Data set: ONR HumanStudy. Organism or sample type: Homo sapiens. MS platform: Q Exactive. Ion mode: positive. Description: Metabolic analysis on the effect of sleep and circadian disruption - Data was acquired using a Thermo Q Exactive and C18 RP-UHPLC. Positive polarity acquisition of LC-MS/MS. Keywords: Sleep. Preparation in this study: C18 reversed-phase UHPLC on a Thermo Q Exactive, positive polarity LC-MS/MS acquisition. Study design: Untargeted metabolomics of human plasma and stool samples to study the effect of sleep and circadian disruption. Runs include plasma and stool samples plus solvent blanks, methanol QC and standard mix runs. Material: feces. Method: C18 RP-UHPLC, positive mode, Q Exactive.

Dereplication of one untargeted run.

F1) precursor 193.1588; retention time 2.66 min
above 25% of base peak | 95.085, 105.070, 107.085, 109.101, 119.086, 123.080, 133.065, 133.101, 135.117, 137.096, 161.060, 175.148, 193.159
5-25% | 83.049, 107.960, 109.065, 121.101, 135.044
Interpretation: Composition C13H21O+; not identified further.
Assigned peaks: 83.049 C5H7O+ loss of C8H14; 95.085 C7H11+ loss of C6H10O; 105.070 C8H9+ loss of C5H12O; 107.085 C8H11+ loss of C5H10O; 109.065 C7H9O+ loss of C6H12; 109.101 C8H13+ loss of C5H8O; 119.086 C9H11+ loss of C4H10O; 121.101 C9H13+ loss of C4H8O; 133.101 C10H13+ loss of C3H8O; 135.117 C10H15+ loss of C3H6O; 137.096 C9H13O+ loss of C4H8; 175.148 C13H19+ loss of H2O; 193.159 precursor

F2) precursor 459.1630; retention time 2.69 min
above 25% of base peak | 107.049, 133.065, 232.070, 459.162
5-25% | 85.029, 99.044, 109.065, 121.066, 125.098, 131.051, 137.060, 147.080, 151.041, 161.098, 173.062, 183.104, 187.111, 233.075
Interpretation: Ion C22H28NaO9+, likely [M+Na]+ of C22H28O9; structure open.
Structure candidates for C22H28O9 [M+Na]+, most likely first: COc1cc(C(O)C(CO)Oc2c(OC)cc(C=CCO)cc2OC)cc(OC)c1O, p=44%; something else, p=56%
Assigned peaks: 85.029 C4H5O2+; 99.044 C5H7O2+; 107.049 C7H7O+; 109.065 C7H9O+; 121.066 C8H9O+; 133.065 C9H9O+; 137.060 C8H9O2+; 147.080 C10H11O+; 187.111 C13H15O+; 459.162 precursor

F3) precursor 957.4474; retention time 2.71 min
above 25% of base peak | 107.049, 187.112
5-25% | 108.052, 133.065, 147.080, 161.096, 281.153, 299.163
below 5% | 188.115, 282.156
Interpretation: Composition C50H69O18+; not identified further.
Structure candidates for C25H34O9 [2M+H]+, most likely first: OCC1OC(OC(CCc2ccc(O)cc2)CC(O)CCc2ccc(O)cc2)C(O)C(O)C1O, p=30%; something else, p=70%
Assigned peaks: 107.049 C7H7O+; 133.065 C9H9O+; 147.080 C10H11O+; 161.096 C11H13O+; 187.112 C13H15O+; 281.153 C19H21O2+; 299.163 C19H23O3+

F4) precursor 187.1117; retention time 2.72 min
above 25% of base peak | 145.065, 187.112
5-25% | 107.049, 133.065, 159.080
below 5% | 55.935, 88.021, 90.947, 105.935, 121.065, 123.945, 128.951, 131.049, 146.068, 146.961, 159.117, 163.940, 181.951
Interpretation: Composition C13H15O+; not identified further.
Assigned peaks: 107.049 C7H7O+ loss of C6H8; 121.065 C8H9O+ loss of C5H6; 131.049 C9H7O+ loss of C4H8; 133.065 C9H9O+ loss of C4H6; 145.065 C10H9O+ loss of C3H6; 159.080 C11H11O+ loss of C2H4; 159.117 C12H15+ loss of CO; 187.112 precursor

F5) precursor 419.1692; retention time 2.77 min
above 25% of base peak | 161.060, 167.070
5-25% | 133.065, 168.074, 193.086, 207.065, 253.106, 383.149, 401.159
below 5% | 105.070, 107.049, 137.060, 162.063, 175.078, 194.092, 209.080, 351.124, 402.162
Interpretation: Ion C22H27O8+, likely [M+H]+ of C22H26O8; structure open. Likely class: Furanoid lignans.
Structure candidates for C22H26O8 [M+H]+, most likely first: 3,4-bis[(4-hydroxy-3,5-dimethoxyphenyl)methyl]oxolan-2-one, COc1cc(CC2COC(=O)C2Cc2cc(OC)c(O)c(OC)c2)cc(OC)c1O (in silico), p=11%; something else, p=89%
Assigned peaks: 105.070 C8H9+; 133.065 C9H9O+; 161.060 C10H9O2+; 167.070 C9H11O3+; 193.086 C11H13O3+; 207.065 C11H11O4+; 253.106 C13H17O5+ loss of C9H10O3; 383.149 C22H23O6+ loss of 2 H2O; 401.159 C22H25O7+ loss of H2O

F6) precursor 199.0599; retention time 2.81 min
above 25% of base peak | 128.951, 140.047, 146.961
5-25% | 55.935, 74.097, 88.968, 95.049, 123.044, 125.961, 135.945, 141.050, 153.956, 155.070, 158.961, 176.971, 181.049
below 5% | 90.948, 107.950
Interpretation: Ion C9H11O5+, likely [M+H]+ of C9H10O5; structure open. Likely class: Benzene and substituted derivatives.
Structure candidates for C9H10O5 [M+H]+, most likely first: Syringic acid, COc1cc(C(=O)O)cc(OC)c1O, p=30%; 3-Hydroxy-4,5-dimethoxybenzoic acid, COc1cc(C(=O)O)cc(O)c1OC, p=19%; something else, p=51%
Assigned peaks: 95.049 C6H7O+ loss of C3H4O4; 123.044 C7H7O2+ loss of C2H4O3; 155.070 C8H11O3+ loss of CO2; 181.049 C9H9O4+ loss of H2O

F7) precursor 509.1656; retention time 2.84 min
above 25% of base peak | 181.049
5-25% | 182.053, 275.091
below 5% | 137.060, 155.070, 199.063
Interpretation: Composition C24H29O12+; not identified further.
Assigned peaks: 181.049 C9H9O4+; 275.091 C15H15O5+

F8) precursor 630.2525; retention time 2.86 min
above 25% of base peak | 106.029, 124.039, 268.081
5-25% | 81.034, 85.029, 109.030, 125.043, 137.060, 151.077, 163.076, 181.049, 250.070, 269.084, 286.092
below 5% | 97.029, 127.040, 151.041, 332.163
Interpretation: Composition C32H40NO12+; not identified further.
Assigned peaks: 81.034 C5H5O+; 85.029 C4H5O2+; 106.029 C6H4NO+; 109.030 C6H5O2+; 124.039 C6H6NO2+; 137.060 C8H9O2+; 163.076 C10H11O2+; 181.049 C9H9O4+; 250.070 C12H12NO5+; 268.081 C12H14NO6+; 286.092 C12H16NO7+

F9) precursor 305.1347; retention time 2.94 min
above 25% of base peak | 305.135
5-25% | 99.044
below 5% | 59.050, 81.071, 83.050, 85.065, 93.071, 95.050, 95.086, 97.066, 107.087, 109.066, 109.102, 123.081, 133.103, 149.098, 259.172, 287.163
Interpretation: Ion C15H22NaO5+, likely [M+Na]+ of C15H22O5; structure open.
Assigned peaks: 59.050 C3H7O+; 81.071 C6H9+; 83.050 C5H7O+; 85.065 C5H9O+; 93.071 C7H9+; 95.050 C6H7O+; 95.086 C7H11+; 97.066 C6H9O+; 99.044 C5H7O2+; 107.087 C8H11+ loss of C7H11NaO5; 109.066 C7H9O+ loss of C8H13NaO4; 109.102 C8H13+ loss of C7H9NaO5; 133.103 C10H13+ loss of C5H9NaO5; 305.135 precursor

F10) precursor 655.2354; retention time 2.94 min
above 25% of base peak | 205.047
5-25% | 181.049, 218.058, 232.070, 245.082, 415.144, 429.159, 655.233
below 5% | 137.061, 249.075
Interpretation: Ion C32H40NaO13+, likely [M+Na]+ of C32H40O13; structure open.
Structure candidates for C32H40O13 [M+Na]+, most likely first: COc1cc(C(O)C(CO)Oc2c(OC)cc(C(O)C(CO)Oc3c(OC)cc(C=CCO)cc3OC)cc2OC)ccc1O (in silico), p=8%; COc1cc(C(O)C(CO)Oc2c(OC)cc(C=CCO)cc2OC)ccc1OC(CO)C(O)c1cc(OC)c(O)c(OC)c1 (in silico), p=3%; something else, p=89%
Assigned peaks: 137.061 C8H9O2+; 181.049 C9H9O4+; 205.047 C9H10NaO4+; 245.082 C14H13O4+; 655.233 precursor

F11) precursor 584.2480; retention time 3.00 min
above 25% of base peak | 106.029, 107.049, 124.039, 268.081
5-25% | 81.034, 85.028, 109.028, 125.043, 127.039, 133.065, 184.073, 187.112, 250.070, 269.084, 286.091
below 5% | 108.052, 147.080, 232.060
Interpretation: Composition C31H38NO10+; not identified further.
Assigned peaks: 81.034 C5H5O+; 85.028 C4H5O2+; 106.029 C6H4NO+; 107.049 C7H7O+; 109.028 C6H5O2+; 124.039 C6H6NO2+; 127.039 C6H7O3+; 133.065 C9H9O+; 187.112 C13H15O+; 232.060 C12H10NO4+; 250.070 C12H12NO5+; 268.081 C12H14NO6+; 286.091 C12H16NO7+

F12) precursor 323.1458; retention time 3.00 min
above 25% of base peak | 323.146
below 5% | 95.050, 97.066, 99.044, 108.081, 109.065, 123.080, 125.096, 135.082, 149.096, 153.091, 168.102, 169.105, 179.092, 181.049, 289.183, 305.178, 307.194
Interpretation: Composition C15H24NaO6+; not identified further. This ion alone may not settle the call.
Assigned peaks: 95.050 C6H7O+; 97.066 C6H9O+; 99.044 C5H7O2+; 109.065 C7H9O+; 149.096 C10H13O+ loss of C5H11NaO5; 153.091 C9H13O2+ loss of C6H11NaO4; 179.092 C7H15O5+ loss of C8H9NaO; 181.049 C9H9O4+ loss of C6H15NaO2; 323.146 precursor

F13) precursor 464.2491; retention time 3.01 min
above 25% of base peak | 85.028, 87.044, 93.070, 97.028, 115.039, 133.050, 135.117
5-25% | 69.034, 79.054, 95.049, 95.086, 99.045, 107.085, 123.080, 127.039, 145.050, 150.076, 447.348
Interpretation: Ion C21H38NO10+, likely [M+NH4]+ of C21H34O10; structure open. Likely class: Prenol lipids.
Assigned peaks: 69.034 C4H5O+; 79.054 C6H7+; 85.028 C4H5O2+; 87.044 C4H7O2+; 93.070 C7H9+; 95.049 C6H7O+; 95.086 C7H11+; 97.028 C5H5O2+; 99.045 C5H7O2+; 107.085 C8H11+; 115.039 C5H7O3+; 127.039 C6H7O3+; 133.050 C5H9O4+; 135.117 C10H15+; 145.050 C6H9O4+; 150.076 C5H12NO4+

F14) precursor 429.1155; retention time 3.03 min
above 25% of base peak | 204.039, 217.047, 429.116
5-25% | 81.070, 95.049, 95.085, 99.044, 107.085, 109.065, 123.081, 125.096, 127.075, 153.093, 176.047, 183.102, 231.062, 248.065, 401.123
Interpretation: Ion C20H22NaO9+, likely [M+Na]+ of C20H22O9; structure open.
Structure candidates for C20H22O9 [M+Na]+, most likely first: COc1cc(C(=O)C(CO)Oc2c(OC)cc(C=O)cc2OC)cc(OC)c1O (in silico), p=13%; something else, p=87%
Assigned peaks: 81.070 C6H9+; 95.049 C6H7O+; 95.085 C7H11+; 99.044 C5H7O2+; 107.085 C8H11+; 109.065 C7H9O+; 127.075 C7H11O2+; 183.102 C10H15O3+; 217.047 C10H10NaO4+; 231.062 C11H12NaO4+ loss of C9H10O5; 401.123 C19H22NaO8+ loss of CO; 429.116 precursor

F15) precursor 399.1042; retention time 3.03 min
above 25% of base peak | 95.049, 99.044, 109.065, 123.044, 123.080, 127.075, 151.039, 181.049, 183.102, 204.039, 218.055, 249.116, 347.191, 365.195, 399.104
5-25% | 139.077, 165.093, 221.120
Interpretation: Ion C19H20NaO8+, likely [M+Na]+ of C19H20O8; structure open.
Assigned peaks: 95.049 C6H7O+; 99.044 C5H7O2+; 109.065 C7H9O+; 123.044 C7H7O2+; 127.075 C7H11O2+; 151.039 C8H7O3+; 181.049 C9H9O4+; 183.102 C10H15O3+; 399.104 precursor

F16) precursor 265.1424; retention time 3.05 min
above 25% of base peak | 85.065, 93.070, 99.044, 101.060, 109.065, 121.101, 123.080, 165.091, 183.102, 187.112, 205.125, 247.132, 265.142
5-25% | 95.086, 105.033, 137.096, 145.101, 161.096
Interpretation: Composition C15H21O4+; not identified further.
Assigned peaks: 85.065 C5H9O+ loss of C10H12O3; 93.070 C7H9+ loss of C8H12O4; 95.086 C7H11+ loss of C8H10O4; 99.044 C5H7O2+ loss of C10H14O2; 101.060 C5H9O2+ loss of C10H12O2; 105.033 C7H5O+ loss of C8H16O3; 109.065 C7H9O+ loss of C8H12O3; 121.101 C9H13+ loss of C6H8O4; 137.096 C9H13O+ loss of C6H8O3; 145.101 C11H13+ loss of C4H8O4; 161.096 C11H13O+ loss of C4H8O3; 165.091 C10H13O2+ loss of C5H8O2; 183.102 C10H15O3+ loss of C5H6O; 187.112 C13H15O+ loss of C2H6O3; 247.132 C15H19O3+ loss of H2O; 265.142 precursor

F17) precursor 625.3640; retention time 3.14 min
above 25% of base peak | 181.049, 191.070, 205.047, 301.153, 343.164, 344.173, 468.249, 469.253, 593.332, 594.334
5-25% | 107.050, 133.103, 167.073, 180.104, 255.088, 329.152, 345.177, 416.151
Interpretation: Ion C34H49N4O7+, likely [M+H]+ of C34H48N4O7; structure open. Likely class: Tetrapyrroles and derivatives.
Assigned peaks: 107.050 C7H7O+; 191.070 C11H11O3+; 205.047 C6H9N2O6+; 301.153 C17H21N2O3+; 343.164 C19H23N2O4+; 593.332 C33H45N4O6+ loss of CH4O

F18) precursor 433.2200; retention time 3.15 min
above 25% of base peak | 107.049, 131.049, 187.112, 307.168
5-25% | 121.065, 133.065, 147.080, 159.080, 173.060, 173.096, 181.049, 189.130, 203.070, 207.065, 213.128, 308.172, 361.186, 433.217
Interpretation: Ion C24H33O7+, likely [M+H]+ of C24H32O7; structure open.
Assigned peaks: 107.049 C7H7O+; 121.065 C8H9O+; 131.049 C9H7O+; 133.065 C9H9O+; 147.080 C10H11O+; 159.080 C11H11O+; 173.060 C11H9O2+; 173.096 C12H13O+; 181.049 C9H9O4+; 187.112 C13H15O+; 203.070 C12H11O3+; 207.065 C11H11O4+; 213.128 C15H17O+; 307.168 C21H23O2+ loss of C3H10O5; 433.217 precursor

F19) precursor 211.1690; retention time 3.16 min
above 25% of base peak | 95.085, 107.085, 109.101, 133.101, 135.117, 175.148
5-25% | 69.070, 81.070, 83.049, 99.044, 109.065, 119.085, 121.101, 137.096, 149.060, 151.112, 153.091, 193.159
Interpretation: Composition C13H23O2+; not identified further.
Assigned peaks: 69.070 C5H9+ loss of C8H14O2; 81.070 C6H9+ loss of C7H14O2; 83.049 C5H7O+ loss of C8H16O; 95.085 C7H11+ loss of C6H12O2; 99.044 C5H7O2+ loss of C8H16; 107.085 C8H11+ loss of C5H12O2; 109.065 C7H9O+ loss of C6H14O; 109.101 C8H13+ loss of C5H10O2; 121.101 C9H13+ loss of C4H10O2; 133.101 C10H13+ loss of C3H10O2; 135.117 C10H15+ loss of C3H8O2; 137.096 C9H13O+ loss of C4H10O; 151.112 C10H15O+ loss of C3H8O; 153.091 C9H13O2+ loss of C4H10; 175.148 C13H19+ loss of 2 H2O; 193.159 C13H21O+ loss of H2O

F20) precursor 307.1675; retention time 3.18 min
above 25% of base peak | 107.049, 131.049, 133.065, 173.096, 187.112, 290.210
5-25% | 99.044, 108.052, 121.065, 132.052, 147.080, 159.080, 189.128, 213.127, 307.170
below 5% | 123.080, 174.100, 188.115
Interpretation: Composition C21H23O2+; not identified further.
Assigned peaks: 99.044 C5H7O2+; 107.049 C7H7O+; 121.065 C8H9O+ loss of C13H14O; 131.049 C9H7O+ loss of C12H16O; 133.065 C9H9O+ loss of C12H14O; 147.080 C10H11O+ loss of C11H12O; 159.080 C11H11O+ loss of C10H12O; 173.096 C12H13O+ loss of C9H10O; 187.112 C13H15O+ loss of C8H8O; 189.128 C13H17O+ loss of C8H6O; 213.127 C15H17O+ loss of C6H6O; 307.170 precursor

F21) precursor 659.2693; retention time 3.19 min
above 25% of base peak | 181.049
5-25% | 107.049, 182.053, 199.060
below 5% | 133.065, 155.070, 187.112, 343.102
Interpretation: Composition C34H43O13+; not identified further.
Assigned peaks: 107.049 C7H7O+; 133.065 C9H9O+; 155.070 C8H11O3+; 181.049 C9H9O4+; 187.112 C13H15O+; 199.060 C9H11O5+

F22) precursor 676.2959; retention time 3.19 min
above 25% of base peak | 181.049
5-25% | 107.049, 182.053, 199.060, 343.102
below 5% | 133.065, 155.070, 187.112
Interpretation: Ion C34H46NO13+, likely [M+NH4]+ of C34H42O13; structure open.
Structure candidates for C34H42O13 [M+NH4]+, most likely first: COc1cc(C(=O)OCC2OC(OC(CCc3ccc(O)cc3)CC(O)CCc3ccc(O)cc3)C(O)C(O)C2O)cc(OC)c1O (in silico), p=17%; something else, p=83%
Assigned peaks: 107.049 C7H7O+; 181.049 C9H9O4+; 187.112 C13H15O+; 199.060 C9H11O5+; 343.102 C15H19O9+

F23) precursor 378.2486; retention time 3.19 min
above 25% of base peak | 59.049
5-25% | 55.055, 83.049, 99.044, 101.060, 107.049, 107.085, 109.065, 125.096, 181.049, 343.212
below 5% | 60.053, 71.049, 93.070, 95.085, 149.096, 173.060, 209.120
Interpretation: Ion C18H36NO7+, likely [M+NH4]+ of C18H32O7; structure open.
Assigned peaks: 55.055 C4H7+; 59.049 C3H7O+; 71.049 C4H7O+; 83.049 C5H7O+; 99.044 C5H7O2+; 101.060 C5H9O2+; 107.049 C7H7O+; 107.085 C8H11+; 109.065 C7H9O+; 149.096 C10H13O+; 173.060 C11H9O2+; 181.049 C9H9O4+ loss of C9H27NO3; 343.212 C18H31O6+ loss of H2O + NH3

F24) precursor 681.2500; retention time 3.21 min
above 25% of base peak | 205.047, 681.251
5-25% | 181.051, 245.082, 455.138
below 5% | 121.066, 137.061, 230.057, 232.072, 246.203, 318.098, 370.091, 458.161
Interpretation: Ion C34H42NaO13+, likely [M+Na]+ of C34H42O13; structure open. This ion alone may not settle the call.
Assigned peaks: 181.051 C9H9O4+; 205.047 C9H10NaO4+; 245.082 C14H13O4+; 681.251 precursor

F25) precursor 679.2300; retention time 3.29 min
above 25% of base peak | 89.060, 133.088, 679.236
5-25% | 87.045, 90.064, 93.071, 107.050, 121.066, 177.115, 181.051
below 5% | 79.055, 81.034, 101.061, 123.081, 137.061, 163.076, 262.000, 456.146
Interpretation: Ion C34H40NaO13+, likely [M+Na]+ of C34H40O13; structure open. This ion alone may not settle the call.
Assigned peaks: 79.055 C6H7+; 81.034 C5H5O+; 87.045 C4H7O2+; 89.060 C4H9O2+; 93.071 C7H9+; 101.061 C5H9O2+; 107.050 C7H7O+; 163.076 C10H11O2+; 181.051 C9H9O4+; 679.236 precursor

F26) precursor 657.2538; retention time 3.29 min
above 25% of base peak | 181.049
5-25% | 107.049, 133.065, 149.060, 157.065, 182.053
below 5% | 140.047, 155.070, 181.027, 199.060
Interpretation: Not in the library, but it fragments like a known compound (O=C(CCc1ccc(O)cc1)CC(CCc1ccc(O)cc1)OC1OC(COC(=O)C=Cc2ccc(O)cc2)C(O)C(O)C1O) offset by +34.0055 = +H2O2. Formula C34H40O13, [M+H]+. Suggests two hydroxyls across a double bond.
Assigned peaks: 107.049 C7H7O+; 133.065 C9H9O+; 149.060 C9H9O2+; 157.065 C11H9O+; 181.049 C9H9O4+; 199.060 C9H11O5+

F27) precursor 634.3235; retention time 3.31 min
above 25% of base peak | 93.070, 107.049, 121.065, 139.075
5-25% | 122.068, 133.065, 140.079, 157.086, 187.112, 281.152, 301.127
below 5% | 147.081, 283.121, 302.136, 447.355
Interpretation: Ion C33H48NO11+, likely [M+NH4]+ of C33H44O11; structure open.
Assigned peaks: 93.070 C7H9+; 107.049 C7H7O+; 121.065 C8H9O+; 133.065 C9H9O+; 139.075 C8H11O2+; 147.081 C10H11O+; 157.086 C8H13O3+; 187.112 C13H15O+; 281.152 C19H21O2+; 301.127 C14H21O7+

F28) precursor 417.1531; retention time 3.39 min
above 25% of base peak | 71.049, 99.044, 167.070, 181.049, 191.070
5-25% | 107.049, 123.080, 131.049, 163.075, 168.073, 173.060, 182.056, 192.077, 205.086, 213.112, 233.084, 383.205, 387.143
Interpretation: Composition C22H25O8+; not identified further.
Assigned peaks: 71.049 C4H7O+; 99.044 C5H7O2+; 107.049 C7H7O+; 131.049 C9H7O+; 163.075 C10H11O2+; 167.070 C9H11O3+; 173.060 C11H9O2+; 181.049 C9H9O4+; 191.070 C11H11O3+; 205.086 C12H13O3+; 213.112 C11H17O4+; 387.143 C21H23O7+ loss of CH2O

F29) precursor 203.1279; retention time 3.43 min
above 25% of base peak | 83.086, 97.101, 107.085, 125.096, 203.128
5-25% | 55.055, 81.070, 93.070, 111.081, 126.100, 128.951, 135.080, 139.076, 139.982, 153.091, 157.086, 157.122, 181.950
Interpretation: Composition C10H19O4+; not identified further.
Assigned peaks: 55.055 C4H7+ loss of C6H12O4; 81.070 C6H9+ loss of C4H10O4; 83.086 C6H11+ loss of C4H8O4; 93.070 C7H9+ loss of C3H10O4; 97.101 C7H13+ loss of C3H6O4; 107.085 C8H11+ loss of C2H8O4; 111.081 C7H11O+ loss of C3H8O3; 139.076 C8H11O2+ loss of C2H8O2; 153.091 C9H13O2+ loss of CH6O2; 157.086 C8H13O3+ loss of C2H6O; 157.122 C9H17O2+ loss of CH2O2; 203.128 precursor
